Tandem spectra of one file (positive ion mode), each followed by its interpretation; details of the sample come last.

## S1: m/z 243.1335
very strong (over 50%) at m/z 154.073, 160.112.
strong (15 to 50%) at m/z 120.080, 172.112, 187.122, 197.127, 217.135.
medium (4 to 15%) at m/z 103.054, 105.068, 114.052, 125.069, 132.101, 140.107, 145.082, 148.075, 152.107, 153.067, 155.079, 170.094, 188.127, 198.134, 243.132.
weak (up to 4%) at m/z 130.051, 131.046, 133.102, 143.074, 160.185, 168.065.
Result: Composition C11H19N2O4+; not identified further. Confidence 0.94. Elutes at 303 s.
Assigned peaks: 103.054: C8H7+; 120.080: C8H10N+; 132.101: C6H14NO2+; 140.107: C8H14NO+; 148.075: C9H10NO+ (loss of C2H9NO3); 152.107: C9H14NO+ (loss of C2H5NO3); 154.073: C7H10N2O2+•; 188.127: C9H18NO3+ (loss of C2HNO); 197.127: C10H17N2O2+ (loss of CH2O2); 243.132: C11H19N2O4+ (precursor)

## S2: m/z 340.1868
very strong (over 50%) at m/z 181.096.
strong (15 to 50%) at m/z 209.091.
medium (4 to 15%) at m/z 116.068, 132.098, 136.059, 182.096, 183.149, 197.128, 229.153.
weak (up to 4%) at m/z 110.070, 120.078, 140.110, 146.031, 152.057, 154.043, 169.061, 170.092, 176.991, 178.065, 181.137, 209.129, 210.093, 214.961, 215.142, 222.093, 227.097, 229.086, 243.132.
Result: C16H26N3O5+; most likely C16H25N3O5 as [M+H]+. No structure assigned. Confidence 0.93. Elutes at 297 s.
Structure candidates for C16H25N3O5 [M+H]+, most likely first: CCC(C)C(NC(=O)C1CCCN1C(=O)C1CCC(=O)N1)C(=O)O (in silico): 0.06; CC(C)CC(NC(=O)C1CCCN1C(=O)C1CCC(=O)N1)C(=O)O (in silico): 0.04; something else: 0.90
Assigned peaks: 136.059: C4H10NO4+; 181.096: C9H13N2O2+; 183.149: C10H19N2O+; 209.091: C10H13N2O3+; 229.153: C11H21N2O3+

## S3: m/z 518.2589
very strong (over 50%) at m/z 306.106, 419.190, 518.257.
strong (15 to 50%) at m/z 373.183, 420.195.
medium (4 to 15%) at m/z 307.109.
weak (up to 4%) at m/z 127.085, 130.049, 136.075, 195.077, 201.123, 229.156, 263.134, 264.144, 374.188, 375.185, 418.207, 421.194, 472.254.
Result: C23H37N5NaO7+; most likely C23H37N5O7 as [M+Na]+. No structure assigned. Confidence 0.94. Elutes at 308 s.
Structure candidates for C23H37N5O7 [M+Na]+, most likely first: CCC(C)C(NC(=O)C1CCCN1C(=O)CNC(=O)C1CCC(=O)N1)C(=O)NC(C(=O)O)C(C)C (in silico): 0.15; CC(C)CC(NC(=O)C1CCCN1C(=O)CNC(=O)C1CCC(=O)N1)C(=O)NC(C(=O)O)C(C)C (in silico): 0.07; something else: 0.78
Assigned peaks: 306.106: C14H16N3O5+; 373.183: C17H26N4NaO4+; 419.190: C20H27N4O6+ (loss of C3H10NNaO); 518.257: C23H37N5NaO7+ (precursor)

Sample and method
Source: Cutibacterium acnes
Mass spectrometer: maXis
Sample: time: day 9; extract: methanol-water (4:1); medium: BHI broth, anaerobic; material: culture supernatant; treatment: monoculture; strain: KPA171202
Title: C.acnes and S.aureus BHI coculture
MassIVE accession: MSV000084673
